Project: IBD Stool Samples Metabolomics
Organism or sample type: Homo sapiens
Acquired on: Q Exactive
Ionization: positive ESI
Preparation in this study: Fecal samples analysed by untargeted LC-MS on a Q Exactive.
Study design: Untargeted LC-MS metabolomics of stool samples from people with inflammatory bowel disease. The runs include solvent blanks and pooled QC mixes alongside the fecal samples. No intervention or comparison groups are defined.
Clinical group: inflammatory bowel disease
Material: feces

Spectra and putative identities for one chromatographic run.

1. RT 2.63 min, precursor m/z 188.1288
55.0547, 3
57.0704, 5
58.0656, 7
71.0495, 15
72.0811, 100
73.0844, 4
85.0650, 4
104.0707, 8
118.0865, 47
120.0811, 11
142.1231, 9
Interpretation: Likely formula C9H17NO3 ([M+H]+, ion C9H18NO3+). Likely class: Carboxylic acids and derivatives.
Ranked candidates for C9H17NO3 [M+H]+: 2-(butanoylamino)pentanoic acid, CCCC(=O)NC(CCC)C(=O)O 0.06; 3-methyl-2-(2-methylpropanoylamino)butanoic acid, CC(C)C(=O)NC(C(=O)O)C(C)C 0.06; Val-C4:0, CCCC(=O)NC(C(=O)O)C(C)C (in silico) 0.04; other 0.84
Peaks: 57.0704: C4H9+; 58.0656: C3H8N+; 71.0495: C4H7O+; 72.0811: C4H10N+; 85.0650: C5H9O+; 104.0707: C4H10NO2+; 118.0865: C5H12NO2+; 120.0811: C8H10N+; 142.1231: C8H16NO+

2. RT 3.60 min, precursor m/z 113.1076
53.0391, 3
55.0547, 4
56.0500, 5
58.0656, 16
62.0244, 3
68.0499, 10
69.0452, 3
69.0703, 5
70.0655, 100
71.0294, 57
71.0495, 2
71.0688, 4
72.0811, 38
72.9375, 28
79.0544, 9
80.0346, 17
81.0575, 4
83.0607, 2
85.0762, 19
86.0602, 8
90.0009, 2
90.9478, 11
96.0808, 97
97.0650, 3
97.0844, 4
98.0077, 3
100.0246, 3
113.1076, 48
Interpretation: Composition C6H13N2+; not identified further.
Peaks: 55.0547: C4H7+; 56.0500: C3H6N+; 58.0656: C3H8N+; 68.0499: C4H6N+; 69.0703: C5H9+; 70.0655: C4H8N+; 72.0811: C4H10N+; 85.0762: C4H9N2+; 96.0808: C6H10N+; 113.1076: C6H13N2+ precursor

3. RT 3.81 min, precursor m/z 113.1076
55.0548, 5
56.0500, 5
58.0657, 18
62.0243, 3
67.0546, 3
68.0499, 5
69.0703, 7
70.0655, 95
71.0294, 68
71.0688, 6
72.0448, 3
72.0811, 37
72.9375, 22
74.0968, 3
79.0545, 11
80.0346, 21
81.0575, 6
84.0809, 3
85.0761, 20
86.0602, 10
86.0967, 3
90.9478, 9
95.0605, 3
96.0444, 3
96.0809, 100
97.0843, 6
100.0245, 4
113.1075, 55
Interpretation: Composition C6H13N2+; not identified further.
Peaks: 55.0548: C4H7+; 56.0500: C3H6N+; 58.0657: C3H8N+; 68.0499: C4H6N+; 69.0703: C5H9+; 70.0655: C4H8N+; 72.0811: C4H10N+; 85.0761: C4H9N2+; 96.0809: C6H10N+; 113.1075: C6H13N2+ precursor

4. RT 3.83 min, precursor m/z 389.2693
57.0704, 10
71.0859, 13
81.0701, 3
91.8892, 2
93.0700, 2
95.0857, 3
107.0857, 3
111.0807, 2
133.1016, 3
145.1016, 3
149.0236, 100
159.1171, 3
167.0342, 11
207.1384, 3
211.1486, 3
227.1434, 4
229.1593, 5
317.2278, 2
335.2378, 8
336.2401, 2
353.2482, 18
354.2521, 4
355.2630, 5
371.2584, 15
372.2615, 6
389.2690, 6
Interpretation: Composition C24H37O4+; not identified further.
Peaks: 57.0704: C4H9+; 71.0859: C5H11+; 149.0236: C8H5O3+; 167.0342: C8H7O4+; 227.1434: C16H19O+; 229.1593: C16H21O+; 335.2378: C24H31O+; 353.2482: C24H33O2+; 371.2584: C24H35O3+; 389.2690: C24H37O4+ precursor

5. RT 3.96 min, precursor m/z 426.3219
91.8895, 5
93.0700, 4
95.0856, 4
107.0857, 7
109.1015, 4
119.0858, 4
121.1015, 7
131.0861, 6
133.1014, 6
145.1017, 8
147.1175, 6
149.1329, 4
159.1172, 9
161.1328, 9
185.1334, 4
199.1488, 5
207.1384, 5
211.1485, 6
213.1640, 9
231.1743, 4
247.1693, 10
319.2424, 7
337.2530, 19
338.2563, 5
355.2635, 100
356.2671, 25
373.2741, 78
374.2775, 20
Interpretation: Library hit: cholic acid; C24H40O5; [M+NH4]+; CC(CCC(=O)O)C1CCC2C3C(O)CC4CC(O)CCC4(C)C3CC(O)C12C.
Peaks: 93.0700: C7H9+; 95.0856: C7H11+; 107.0857: C8H11+; 119.0858: C9H11+; 121.1015: C9H13+; 131.0861: C10H11+; 133.1014: C10H13+; 145.1017: C11H13+; 147.1175: C11H15+; 159.1172: C12H15+; 161.1328: C12H17+; 185.1334: C14H17+; 199.1488: C15H19+; 213.1640: C16H21+; 337.2530: C24H33O+; 355.2635: C24H35O2+; 373.2741: C24H37O3+

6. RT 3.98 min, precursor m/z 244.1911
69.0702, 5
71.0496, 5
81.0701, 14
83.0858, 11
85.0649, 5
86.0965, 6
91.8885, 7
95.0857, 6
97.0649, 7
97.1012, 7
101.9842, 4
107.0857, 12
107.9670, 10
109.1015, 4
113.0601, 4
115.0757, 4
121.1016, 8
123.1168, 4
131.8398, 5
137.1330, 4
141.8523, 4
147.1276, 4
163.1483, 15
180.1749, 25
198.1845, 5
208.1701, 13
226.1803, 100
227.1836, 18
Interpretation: Likely formula C13H25NO3 ([M+H]+, ion C13H26NO3+). Likely class: Fatty Acyls.
Ranked candidates for C13H25NO3 [M+H]+: 13-amino-13-oxotridecanoic acid, NC(=O)CCCCCCCCCCCC(=O)O (in silico) 0.21; other 0.79
Peaks: 69.0702: C5H9+; 71.0496: C4H7O+; 81.0701: C6H9+; 83.0858: C6H11+; 85.0649: C5H9O+; 86.0965: C5H12N+; 95.0857: C7H11+; 97.0649: C6H9O+; 97.1012: C7H13+; 107.0857: C8H11+; 109.1015: C8H13+; 113.0601: C6H9O2+; 115.0757: C6H11O2+; 121.1016: C9H13+; 137.1330: C10H17+; 163.1483: C12H19+; 180.1749: C12H22N+; 208.1701: C13H22NO+; 226.1803: C13H24NO2+

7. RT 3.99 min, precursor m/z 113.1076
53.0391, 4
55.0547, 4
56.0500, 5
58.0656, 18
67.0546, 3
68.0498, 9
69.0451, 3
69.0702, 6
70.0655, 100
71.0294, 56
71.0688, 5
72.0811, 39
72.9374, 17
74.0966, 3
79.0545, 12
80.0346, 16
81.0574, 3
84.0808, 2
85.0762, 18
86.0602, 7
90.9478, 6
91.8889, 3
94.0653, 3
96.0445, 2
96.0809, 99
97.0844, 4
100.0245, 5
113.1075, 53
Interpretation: Composition C6H13N2+; not identified further.
Peaks: 53.0391: C4H5+; 56.0500: C3H6N+; 58.0656: C3H8N+; 68.0498: C4H6N+; 69.0702: C5H9+; 70.0655: C4H8N+; 72.0811: C4H10N+; 85.0762: C4H9N2+; 96.0809: C6H10N+; 113.1075: C6H13N2+ precursor

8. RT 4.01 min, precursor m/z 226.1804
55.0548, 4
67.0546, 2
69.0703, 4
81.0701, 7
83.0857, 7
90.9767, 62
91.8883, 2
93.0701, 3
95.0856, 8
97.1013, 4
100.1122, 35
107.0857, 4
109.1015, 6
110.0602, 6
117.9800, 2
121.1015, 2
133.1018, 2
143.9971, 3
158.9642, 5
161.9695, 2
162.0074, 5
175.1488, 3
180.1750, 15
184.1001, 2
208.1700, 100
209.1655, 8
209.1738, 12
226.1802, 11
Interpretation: Composition C13H24NO2+; not identified further.
Peaks: 69.0703: C5H9+; 81.0701: C6H9+; 83.0857: C6H11+; 95.0856: C7H11+; 100.1122: C6H14N+; 109.1015: C8H13+; 110.0602: C6H8NO+; 180.1750: C12H22N+; 208.1700: C13H22NO+; 226.1802: C13H24NO2+ precursor

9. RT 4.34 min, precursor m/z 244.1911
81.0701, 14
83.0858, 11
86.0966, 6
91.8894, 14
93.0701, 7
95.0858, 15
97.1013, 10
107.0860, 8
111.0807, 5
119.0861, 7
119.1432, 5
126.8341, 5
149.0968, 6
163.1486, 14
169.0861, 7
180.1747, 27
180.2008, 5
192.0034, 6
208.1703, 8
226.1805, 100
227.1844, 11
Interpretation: Likely formula C13H25NO3 ([M+H]+, ion C13H26NO3+). Likely class: Fatty Acyls.
Ranked candidates for C13H25NO3 [M+H]+: 13-amino-13-oxotridecanoic acid, NC(=O)CCCCCCCCCCCC(=O)O (in silico) 0.21; other 0.79
Peaks: 81.0701: C6H9+; 83.0858: C6H11+; 86.0966: C5H12N+; 93.0701: C7H9+; 95.0858: C7H11+; 97.1013: C7H13+; 107.0860: C8H11+; 111.0807: C7H11O+; 119.0861: C9H11+; 149.0968: C10H13O+; 163.1486: C12H19+; 180.1747: C12H22N+; 208.1703: C13H22NO+; 226.1805: C13H24NO2+

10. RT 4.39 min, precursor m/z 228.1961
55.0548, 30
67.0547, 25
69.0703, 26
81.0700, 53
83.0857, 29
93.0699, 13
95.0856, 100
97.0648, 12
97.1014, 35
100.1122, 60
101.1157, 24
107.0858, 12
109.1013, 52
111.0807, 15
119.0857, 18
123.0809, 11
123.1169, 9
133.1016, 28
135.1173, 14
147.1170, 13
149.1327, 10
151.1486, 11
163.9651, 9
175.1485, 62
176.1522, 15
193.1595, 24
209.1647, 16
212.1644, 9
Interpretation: Composition C13H26NO2+; not identified further.
Peaks: 55.0548: C4H7+; 67.0547: C5H7+; 69.0703: C5H9+; 81.0700: C6H9+; 83.0857: C6H11+; 93.0699: C7H9+; 95.0856: C7H11+; 97.0648: C6H9O+; 97.1014: C7H13+; 100.1122: C6H14N+; 107.0858: C8H11+; 109.1013: C8H13+; 111.0807: C7H11O+; 119.0857: C9H11+; 123.0809: C8H11O+; 123.1169: C9H15+; 133.1016: C10H13+; 135.1173: C10H15+; 147.1170: C11H15+; 149.1327: C11H17+; 151.1486: C11H19+; 175.1485: C13H19+; 193.1595: C13H21O+; 212.1644: C12H22NO2+

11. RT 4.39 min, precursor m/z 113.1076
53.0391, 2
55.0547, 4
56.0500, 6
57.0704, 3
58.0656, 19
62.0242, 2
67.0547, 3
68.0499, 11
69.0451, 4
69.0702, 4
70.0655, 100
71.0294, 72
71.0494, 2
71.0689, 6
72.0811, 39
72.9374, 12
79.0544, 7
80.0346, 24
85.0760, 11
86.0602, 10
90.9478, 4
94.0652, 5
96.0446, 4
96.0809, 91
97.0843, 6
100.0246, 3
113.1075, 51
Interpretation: Composition C6H13N2+; not identified further.
Peaks: 55.0547: C4H7+; 56.0500: C3H6N+; 58.0656: C3H8N+; 68.0499: C4H6N+; 69.0451: C3H5N2+; 70.0655: C4H8N+; 72.0811: C4H10N+; 85.0760: C4H9N2+; 96.0809: C6H10N+; 113.1075: C6H13N2+ precursor

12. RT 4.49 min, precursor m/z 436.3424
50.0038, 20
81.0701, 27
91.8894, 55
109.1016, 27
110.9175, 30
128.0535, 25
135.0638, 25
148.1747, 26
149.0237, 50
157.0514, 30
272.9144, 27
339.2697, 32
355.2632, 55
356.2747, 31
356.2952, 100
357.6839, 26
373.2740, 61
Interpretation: Composition C26H46NO4+; not identified further.
Peaks: 81.0701: C6H9+; 109.1016: C8H13+; 149.0237: C8H5O3+; 339.2697: C24H35O+; 355.2632: C24H35O2+; 356.2952: C24H38NO+; 373.2740: C24H37O3+

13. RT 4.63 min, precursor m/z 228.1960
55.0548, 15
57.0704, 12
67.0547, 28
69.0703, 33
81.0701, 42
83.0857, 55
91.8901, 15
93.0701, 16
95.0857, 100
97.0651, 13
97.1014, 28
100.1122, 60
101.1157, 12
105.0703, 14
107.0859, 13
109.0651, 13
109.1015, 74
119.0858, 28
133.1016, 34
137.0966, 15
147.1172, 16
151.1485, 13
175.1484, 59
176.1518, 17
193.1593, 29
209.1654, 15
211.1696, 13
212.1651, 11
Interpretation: Composition C13H26NO2+; not identified further.
Peaks: 55.0548: C4H7+; 57.0704: C4H9+; 67.0547: C5H7+; 69.0703: C5H9+; 81.0701: C6H9+; 83.0857: C6H11+; 93.0701: C7H9+; 95.0857: C7H11+; 97.0651: C6H9O+; 97.1014: C7H13+; 100.1122: C6H14N+; 105.0703: C8H9+; 107.0859: C8H11+; 109.0651: C7H9O+; 109.1015: C8H13+; 119.0858: C9H11+; 133.1016: C10H13+; 147.1172: C11H15+; 151.1485: C11H19+; 175.1484: C13H19+; 193.1593: C13H21O+; 211.1696: C13H23O2+; 212.1651: C12H22NO2+

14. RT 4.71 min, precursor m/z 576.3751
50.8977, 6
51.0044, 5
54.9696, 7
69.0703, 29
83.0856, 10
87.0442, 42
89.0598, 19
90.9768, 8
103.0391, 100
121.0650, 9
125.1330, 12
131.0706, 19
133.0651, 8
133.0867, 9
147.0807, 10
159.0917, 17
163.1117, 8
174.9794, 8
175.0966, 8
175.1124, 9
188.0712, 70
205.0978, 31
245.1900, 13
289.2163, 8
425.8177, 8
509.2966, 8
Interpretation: Composition C29H54NO10+; not identified further.
Peaks: 69.0703: C5H9+; 83.0856: C6H11+; 87.0442: C4H7O2+; 89.0598: C4H9O2+; 103.0391: C4H7O3+; 121.0650: C8H9O+; 125.1330: C9H17+; 131.0706: C6H11O3+; 133.0651: C9H9O+; 133.0867: C6H13O3+; 147.0807: C10H11O+; 163.1117: C11H15O+; 175.0966: C8H15O4+; 175.1124: C12H15O+; 188.0712: C11H10NO2+; 245.1900: C17H25O+; 289.2163: C19H29O2+

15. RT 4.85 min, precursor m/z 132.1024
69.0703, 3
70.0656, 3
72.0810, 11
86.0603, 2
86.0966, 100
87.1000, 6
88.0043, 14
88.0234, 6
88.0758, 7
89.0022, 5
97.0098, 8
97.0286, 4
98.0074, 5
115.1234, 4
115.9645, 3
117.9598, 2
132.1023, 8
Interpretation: Likely formula C6H13NO2 ([M+H]+, ion C6H14NO2+). Likely class: Carboxylic acids and derivatives.
Ranked candidates for C6H13NO2 [M+H]+: Leucine, CC(C)CC(N)C(=O)O 0.13; Isoleucine, CCC(C)C(N)C(=O)O 0.06; Norleucine, CCCCC(N)C(=O)O 0.04; other 0.77
Peaks: 72.0810: C4H10N+; 86.0966: C5H12N+; 88.0758: C4H10NO+; 132.1023: C6H14NO2+ precursor

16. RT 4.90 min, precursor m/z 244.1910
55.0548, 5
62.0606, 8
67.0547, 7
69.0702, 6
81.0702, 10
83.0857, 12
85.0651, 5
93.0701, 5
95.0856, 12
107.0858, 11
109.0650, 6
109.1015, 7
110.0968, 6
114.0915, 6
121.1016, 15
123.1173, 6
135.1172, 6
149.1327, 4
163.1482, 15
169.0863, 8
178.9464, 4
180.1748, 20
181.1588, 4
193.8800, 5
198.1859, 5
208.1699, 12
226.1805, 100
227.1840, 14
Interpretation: Likely formula C13H25NO3 ([M+H]+, ion C13H26NO3+). Likely class: Fatty Acyls.
Ranked candidates for C13H25NO3 [M+H]+: 13-amino-13-oxotridecanoic acid, NC(=O)CCCCCCCCCCCC(=O)O (in silico) 0.21; other 0.79
Peaks: 55.0548: C4H7+; 62.0606: C2H8NO+; 67.0547: C5H7+; 69.0702: C5H9+; 81.0702: C6H9+; 83.0857: C6H11+; 85.0651: C5H9O+; 93.0701: C7H9+; 95.0856: C7H11+; 107.0858: C8H11+; 109.0650: C7H9O+; 109.1015: C8H13+; 110.0968: C7H12N+; 114.0915: C6H12NO+; 121.1016: C9H13+; 123.1173: C9H15+; 135.1172: C10H15+; 149.1327: C11H17+; 163.1482: C12H19+; 180.1748: C12H22N+; 181.1588: C12H21O+; 198.1859: C12H24NO+; 208.1699: C13H22NO+; 226.1805: C13H24NO2+

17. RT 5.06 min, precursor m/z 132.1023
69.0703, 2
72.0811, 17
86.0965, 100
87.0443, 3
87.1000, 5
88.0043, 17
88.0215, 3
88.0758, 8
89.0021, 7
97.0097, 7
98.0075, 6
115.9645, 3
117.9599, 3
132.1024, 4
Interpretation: Likely formula C6H13NO2 ([M+H]+, ion C6H14NO2+). Likely class: Carboxylic acids and derivatives.
Ranked candidates for C6H13NO2 [M+H]+: Leucine, CC(C)CC(N)C(=O)O 0.13; Isoleucine, CCC(C)C(N)C(=O)O 0.06; Norleucine, CCCCC(N)C(=O)O 0.04; other 0.77
Peaks: 72.0811: C4H10N+; 86.0965: C5H12N+; 88.0758: C4H10NO+; 132.1024: C6H14NO2+ precursor

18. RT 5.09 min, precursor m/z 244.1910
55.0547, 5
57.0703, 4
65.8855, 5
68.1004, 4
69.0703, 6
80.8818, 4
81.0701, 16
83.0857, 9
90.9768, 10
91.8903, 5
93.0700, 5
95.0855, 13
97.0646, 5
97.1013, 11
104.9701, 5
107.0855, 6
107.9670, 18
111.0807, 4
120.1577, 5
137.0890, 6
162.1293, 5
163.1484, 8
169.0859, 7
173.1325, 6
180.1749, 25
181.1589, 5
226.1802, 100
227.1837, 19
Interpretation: Likely formula C13H25NO3 ([M+H]+, ion C13H26NO3+). Likely class: Fatty Acyls.
Ranked candidates for C13H25NO3 [M+H]+: 13-amino-13-oxotridecanoic acid, NC(=O)CCCCCCCCCCCC(=O)O (in silico) 0.13; N-Undecanoylglycine, CCCCCCCCCCC(=O)NCC(=O)O 0.05; other 0.82
Peaks: 55.0547: C4H7+; 69.0703: C5H9+; 81.0701: C6H9+; 83.0857: C6H11+; 93.0700: C7H9+; 95.0855: C7H11+; 97.0646: C6H9O+; 97.1013: C7H13+; 107.0855: C8H11+; 111.0807: C7H11O+; 163.1484: C12H19+; 173.1325: C13H17+; 180.1749: C12H22N+; 181.1589: C12H21O+; 226.1802: C13H24NO2+

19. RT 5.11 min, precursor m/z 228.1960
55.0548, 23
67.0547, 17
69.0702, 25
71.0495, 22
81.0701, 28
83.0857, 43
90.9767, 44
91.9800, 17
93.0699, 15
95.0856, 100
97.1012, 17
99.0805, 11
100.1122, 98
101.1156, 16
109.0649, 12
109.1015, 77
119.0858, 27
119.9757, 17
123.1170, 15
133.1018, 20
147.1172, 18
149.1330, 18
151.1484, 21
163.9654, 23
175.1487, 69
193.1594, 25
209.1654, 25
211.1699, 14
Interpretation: Composition C13H26NO2+; not identified further.
Peaks: 55.0548: C4H7+; 67.0547: C5H7+; 69.0702: C5H9+; 71.0495: C4H7O+; 81.0701: C6H9+; 83.0857: C6H11+; 93.0699: C7H9+; 95.0856: C7H11+; 97.1012: C7H13+; 99.0805: C6H11O+; 100.1122: C6H14N+; 109.0649: C7H9O+; 109.1015: C8H13+; 119.0858: C9H11+; 123.1170: C9H15+; 133.1018: C10H13+; 147.1172: C11H15+; 149.1330: C11H17+; 151.1484: C11H19+; 175.1487: C13H19+; 193.1594: C13H21O+; 211.1699: C13H23O2+

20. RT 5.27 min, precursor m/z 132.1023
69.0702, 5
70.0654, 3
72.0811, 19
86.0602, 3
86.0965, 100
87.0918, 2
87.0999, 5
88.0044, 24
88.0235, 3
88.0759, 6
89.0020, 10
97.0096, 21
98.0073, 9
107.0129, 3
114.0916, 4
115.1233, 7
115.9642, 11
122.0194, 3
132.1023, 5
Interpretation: Likely formula C6H13NO2 ([M+H]+, ion C6H14NO2+). Likely class: Carboxylic acids and derivatives.
Ranked candidates for C6H13NO2 [M+H]+: Leucine, CC(C)CC(N)C(=O)O 0.13; Isoleucine, CCC(C)C(N)C(=O)O 0.06; Norleucine, CCCCC(N)C(=O)O 0.04; other 0.77
Peaks: 69.0702: C5H9+; 72.0811: C4H10N+; 86.0965: C5H12N+; 88.0759: C4H10NO+; 132.1023: C6H14NO2+ precursor

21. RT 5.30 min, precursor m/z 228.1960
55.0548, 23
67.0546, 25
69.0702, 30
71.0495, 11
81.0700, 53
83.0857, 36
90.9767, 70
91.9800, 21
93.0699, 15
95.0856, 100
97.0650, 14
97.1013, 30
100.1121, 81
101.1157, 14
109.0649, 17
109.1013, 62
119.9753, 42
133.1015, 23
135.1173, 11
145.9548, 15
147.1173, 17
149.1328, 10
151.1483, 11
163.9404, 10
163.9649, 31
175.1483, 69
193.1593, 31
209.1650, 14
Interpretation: Composition C13H26NO2+; not identified further.
Peaks: 55.0548: C4H7+; 67.0546: C5H7+; 69.0702: C5H9+; 71.0495: C4H7O+; 81.0700: C6H9+; 83.0857: C6H11+; 93.0699: C7H9+; 95.0856: C7H11+; 97.0650: C6H9O+; 97.1013: C7H13+; 100.1121: C6H14N+; 109.0649: C7H9O+; 109.1013: C8H13+; 133.1015: C10H13+; 135.1173: C10H15+; 147.1173: C11H15+; 149.1328: C11H17+; 151.1483: C11H19+; 175.1483: C13H19+; 193.1593: C13H21O+

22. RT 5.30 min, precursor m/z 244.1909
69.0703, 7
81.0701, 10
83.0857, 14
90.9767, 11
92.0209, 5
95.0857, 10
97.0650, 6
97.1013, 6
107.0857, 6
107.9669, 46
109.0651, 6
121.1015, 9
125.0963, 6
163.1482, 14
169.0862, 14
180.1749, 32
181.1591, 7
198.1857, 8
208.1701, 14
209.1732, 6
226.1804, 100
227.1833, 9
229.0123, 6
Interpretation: Likely formula C13H25NO3 ([M+H]+, ion C13H26NO3+). Likely class: Fatty Acyls.
Ranked candidates for C13H25NO3 [M+H]+: 13-amino-13-oxotridecanoic acid, NC(=O)CCCCCCCCCCCC(=O)O (in silico) 0.13; N-Undecanoylglycine, CCCCCCCCCCC(=O)NCC(=O)O 0.05; other 0.82
Peaks: 69.0703: C5H9+; 81.0701: C6H9+; 83.0857: C6H11+; 95.0857: C7H11+; 97.0650: C6H9O+; 97.1013: C7H13+; 107.0857: C8H11+; 109.0651: C7H9O+; 121.1015: C9H13+; 125.0963: C8H13O+; 163.1482: C12H19+; 180.1749: C12H22N+; 181.1591: C12H21O+; 198.1857: C12H24NO+; 208.1701: C13H22NO+; 226.1804: C13H24NO2+
